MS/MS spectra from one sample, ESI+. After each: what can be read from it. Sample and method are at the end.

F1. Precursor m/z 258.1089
[104.106, 627] "C5H14NO+"
[114.065, 51]
[116.069, 47] "C5H10NO2+"
[118.085, 65] "C5H12NO2+"
[125.000, 814] "C2H6O4P+"
[130.049, 120] "C5H8NO3+"
[130.084, 44]
[137.042, 50]
[147.074, 44]
[166.064, 61]
[169.135, 47]
[184.074, 999] "C5H15NO4P+"
[185.077, 65]
[258.113, 70]
Call: Ion formula C8H21NO6P+; adduct and structure open. Likely class: Glycerophospholipids. Confidence 1.00. Retention time: 0.3 min.

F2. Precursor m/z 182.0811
[95.048, 603] "C6H7O+"
[103.055, 106] "C8H7+"
[107.049, 310] "C7H7O+"
[109.065, 140] "C7H9O+"
[110.071, 86]
[118.063, 164]
[119.049, 980] "C8H7O+"
[120.053, 116]
[121.074, 62]
[123.010, 68]
[123.044, 793] "C7H7O2+"
[136.076, 999] "C8H10NO+"
[137.078, 154]
[147.042, 162] "C9H7O2+"
Call: Level 3: C9H11NO3 | [M+H]+ | Tyrosine or isomer | NC(Cc1ccc(O)cc1)C(=O)O Ambiguous: o-Tyrosine (NC(Cc1ccccc1O)C(=O)O) fits too. Retention time: 0.4 min.

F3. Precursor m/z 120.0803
[102.032, 27]
[102.044, 60]
[103.023, 117]
[103.053, 999] "C8H7+"
[104.056, 87]
[118.062, 26]
[118.082, 44]
[120.082, 255]
Call: Ion formula C8H10N+; adduct and structure open. Confidence 0.92. Retention time: 0.5 min.

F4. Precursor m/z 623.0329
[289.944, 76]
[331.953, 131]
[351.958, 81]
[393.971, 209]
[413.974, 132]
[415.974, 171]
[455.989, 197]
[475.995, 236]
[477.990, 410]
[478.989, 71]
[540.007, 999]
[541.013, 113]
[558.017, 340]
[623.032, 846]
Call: Unknown. Retention time: 2.1 min.

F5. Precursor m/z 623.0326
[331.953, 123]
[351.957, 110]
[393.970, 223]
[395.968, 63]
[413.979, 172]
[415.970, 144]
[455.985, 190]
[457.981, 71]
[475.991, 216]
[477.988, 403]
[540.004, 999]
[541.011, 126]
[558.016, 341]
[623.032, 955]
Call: No annotation. Retention time: 2.7 min.

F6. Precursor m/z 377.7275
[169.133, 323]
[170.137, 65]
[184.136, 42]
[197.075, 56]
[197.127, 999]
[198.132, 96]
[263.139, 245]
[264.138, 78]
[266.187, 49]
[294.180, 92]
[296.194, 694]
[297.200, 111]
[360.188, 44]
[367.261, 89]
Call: Unknown. Retention time: 3.8 min.

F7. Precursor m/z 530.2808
[126.021, 529] "C2H8NO3S+"
[208.063, 495] "C7H14NO4S+"
[211.147, 188] "C16H19+"
[225.130, 182]
[323.239, 161]
[333.218, 680] "C24H29O+"
[334.221, 227]
[351.230, 999] "C24H31O2+"
[352.236, 225]
[369.243, 260]
[458.232, 227] "C26H36NO4S+"
[462.265, 178]
[476.246, 280] "C26H38NO5S+"
[494.255, 190] "C26H40NO6S+"
Call: Ion formula C26H44NO8S+; adduct and structure open. Confidence 0.96. Retention time: 3.9 min.
Possible structures for C26H43NO8S [M+H]+ (probability): CC(C=CC(=O)NCCS(=O)(=O)O)C1CCC2C3C(O)C(O)C4CC(O)CCC4(C)C3CC(O)C12C, p=0.12; CC(CCC(=O)NCCS(=O)(=O)O)C1CCC2C3C(OO)C=C4CC(O)CCC4(C)C3CC(O)C12C (in silico), p=0.03; not listed, p=0.85

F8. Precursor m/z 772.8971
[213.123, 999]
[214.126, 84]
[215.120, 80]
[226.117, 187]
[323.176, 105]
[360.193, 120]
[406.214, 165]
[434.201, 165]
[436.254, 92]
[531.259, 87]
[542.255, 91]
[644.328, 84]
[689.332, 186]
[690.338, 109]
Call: Unknown. Retention time: 4.0 min.

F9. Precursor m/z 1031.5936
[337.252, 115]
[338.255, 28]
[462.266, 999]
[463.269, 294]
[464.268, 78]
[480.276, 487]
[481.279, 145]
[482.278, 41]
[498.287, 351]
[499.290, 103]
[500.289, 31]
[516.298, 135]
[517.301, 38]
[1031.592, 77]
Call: Ion formula C52H91N2O14S2+; adduct and structure open. Confidence 1.00. Retention time: 4.2 min.

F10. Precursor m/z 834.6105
[337.246, 87]
[355.196, 56] "C15H31O9+"
[355.260, 999] "C24H35O2+"
[356.266, 277]
[357.268, 51]
[373.215, 101] "C26H29O2+"
[373.270, 659] "C24H37O3+"
[374.281, 180] "C27H36N+"
[375.284, 53]
[420.239, 35]
[426.287, 45] "C23H40NO6+"
[426.323, 151] "C24H44NO5+"
[427.331, 67] "C32H43+"
[431.281, 80]
Call: Ion formula C48H84NO10+; adduct and structure open. Likely class: Steroids and steroid derivatives. Confidence 0.97. Retention time: 5.0 min.

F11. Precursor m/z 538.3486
[104.106, 167] "C5H14NO+"
[125.000, 39]
[184.073, 999] "C5H15NO4P+"
[185.077, 54]
[520.336, 100] "C26H51NO7P+"
[521.341, 32]
Call: Ion C26H53NO8P+, likely [M+H]+ of C26H52NO8P; structure open. Confidence 0.98. Retention time: 5.1 min.

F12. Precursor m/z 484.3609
[145.099, 45] "C11H13+"
[159.117, 59] "C12H15+"
[199.147, 38]
[213.163, 83] "C16H21+"
[215.180, 39]
[227.182, 68]
[241.196, 48] "C18H25+"
[253.192, 46] "C19H25+"
[255.211, 81] "C19H27+"
[367.294, 93]
[413.303, 999] "C27H41O3+"
[414.305, 311]
[415.311, 53]
[431.314, 130] "C27H43O4+"
Call: Ion C27H50NO6+, likely [M+NH4]+ of C27H46O6; structure open. Likely class: Steroids and steroid derivatives. Confidence 0.96. Retention time: 5.2 min.
Possible structures for C27H46O6 [M+NH4]+ (probability): CC(CCC(O)C(C)C(=O)O)C1CCC2C3C(O)CC4CC(O)CCC4(C)C3CC(O)C12C, p=0.13; CC(CCCC(C)(O)C(=O)O)C1CCC2C3C(O)CC4CC(O)CCC4(C)C3CC(O)C12C, p=0.11; CC(CCC(O)C(C)C(=O)O)C1C(O)CC2C3C(O)CC4CC(O)CCC4(C)C3CCC21C, p=0.03; not listed, p=0.73

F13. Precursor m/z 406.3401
[95.061, 108] "C5H7N2+"
[268.301, 32]
[331.306, 33]
[333.325, 999] "C22H41N2+"
[334.327, 210]
[335.329, 40]
[343.312, 24]
[345.320, 39]
[360.336, 551] "C23H42N3+"
[361.336, 134]
[362.351, 213] "C23H44N3+"
[363.354, 57]
[406.343, 534] "precursor"
Call: Ion C24H44N3O2+, likely [M+H]+ of C24H43N3O2; structure open. Confidence 0.99. Retention time: 5.5 min.

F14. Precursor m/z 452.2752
[95.082, 177]
[104.106, 203] "C5H14NO+"
[114.068, 267]
[147.121, 157]
[175.153, 114]
[184.070, 331]
[201.158, 113]
[243.215, 116]
[257.209, 139] "C15H29O3+"
[280.262, 324] "C18H34NO+"
[311.258, 999] "C19H35O3+"
[336.294, 359]
[337.311, 132]
[415.314, 156]
Call: Ion formula C21H43NO7P+; adduct and structure open. Confidence 0.94. Retention time: 5.6 min.

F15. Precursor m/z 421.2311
[110.071, 171]
[140.056, 80]
[141.090, 71] "C8H13O2+"
[146.983, 999] "C4H4O4P+"
[177.040, 68]
[184.066, 75]
[203.045, 234]
[221.056, 494]
[321.143, 879] "C12H27NaO6P+"
[331.309, 71]
[374.342, 68]
[418.291, 80]
[419.281, 145]
[421.230, 840] "precursor"
Call: Ion C18H39NaO7P+, likely [M+Na]+ of C18H39O7P; structure open. Confidence 0.94. Retention time: 5.7 min.
Possible structures for C18H39O7P [M+Na]+ (probability): Tri(butoxyethyl)phosphate, CCCCOCCOP(=O)(OCCOCCCC)OCCOCCCC, p=0.16; not listed, p=0.84

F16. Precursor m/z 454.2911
[95.085, 72] "C7H11+"
[123.113, 58]
[135.114, 51]
[175.142, 45]
[184.068, 48]
[257.245, 130] "C16H33O2+"
[275.260, 52]
[280.261, 139] "C18H34NO+"
[281.272, 78]
[282.283, 71]
[311.257, 530] "C19H35O3+"
[312.258, 158]
[313.271, 999] "C19H37O3+"
[314.271, 193]
Call: [M+H]+ of LPE 16:0, C21H44NO7P (rule-based lipid annotation). Retention time: 5.8 min.

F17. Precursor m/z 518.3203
[95.086, 40] "C7H11+"
[104.105, 163] "C5H14NO+"
[124.999, 37]
[146.982, 999] "C2H5NaO4P+"
[164.992, 51] "C2H7NaO5P+"
[184.073, 915]
[239.237, 46] "C16H31O+"
[257.248, 59] "C16H33O2+"
[258.108, 38]
[313.272, 873] "C19H37O3+"
[314.274, 215]
[459.247, 399] "C21H41NaO7P+"
[460.254, 105]
[518.323, 89]
Call: Ion formula C24H50NNaO7P+; adduct and structure open. Confidence 1.00. Retention time: 5.8 min.

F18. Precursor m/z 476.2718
[120.965, 105]
[195.001, 209] "C3H9NaO6P+"
[239.227, 31]
[313.214, 88]
[313.272, 566] "C19H37O3+"
[314.271, 128]
[315.284, 38]
[337.256, 37]
[353.268, 56]
[415.221, 154] "C19H37NaO6P+"
[433.234, 999] "C19H39NaO7P+"
[434.232, 204]
[435.225, 45]
[476.278, 41] "precursor"
Call: C21H44NO7P, [M+Na]+: LPE 16:0 or an isomer (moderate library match). Retention time: 5.9 min.

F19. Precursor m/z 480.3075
[95.080, 91]
[97.100, 90] "C7H13+"
[104.106, 85] "C5H14NO+"
[123.122, 73]
[135.118, 163] "C10H15+"
[155.008, 90] "C3H8O5P+"
[184.075, 239] "C12H10NO+"
[229.039, 78]
[257.226, 179] "C19H29+"
[308.292, 141] "C20H38NO+"
[309.296, 83]
[311.253, 248]
[339.285, 999] "C21H39O3+"
[340.296, 363]
Call: Ion formula C23H47NO7P+; adduct and structure open. Confidence 0.97. Retention time: 6.0 min.

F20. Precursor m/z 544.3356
[95.085, 40]
[104.107, 165] "C5H14NO+"
[125.001, 39]
[135.113, 42]
[146.982, 999] "C2H5NaO4P+"
[164.991, 39]
[184.073, 797]
[185.078, 44]
[339.287, 735]
[340.291, 191]
[341.297, 48]
[361.259, 40]
[485.261, 372] "C23H43NaO7P+"
[486.266, 117]
Call: Ion C26H52NNaO7P+, likely [M+Na]+ of C26H52NO7P; structure open. Likely class: Glycerophospholipids. Confidence 0.93. Retention time: 6.0 min.

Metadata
Source given for the study: animalia
MS platform: maXis
Preparation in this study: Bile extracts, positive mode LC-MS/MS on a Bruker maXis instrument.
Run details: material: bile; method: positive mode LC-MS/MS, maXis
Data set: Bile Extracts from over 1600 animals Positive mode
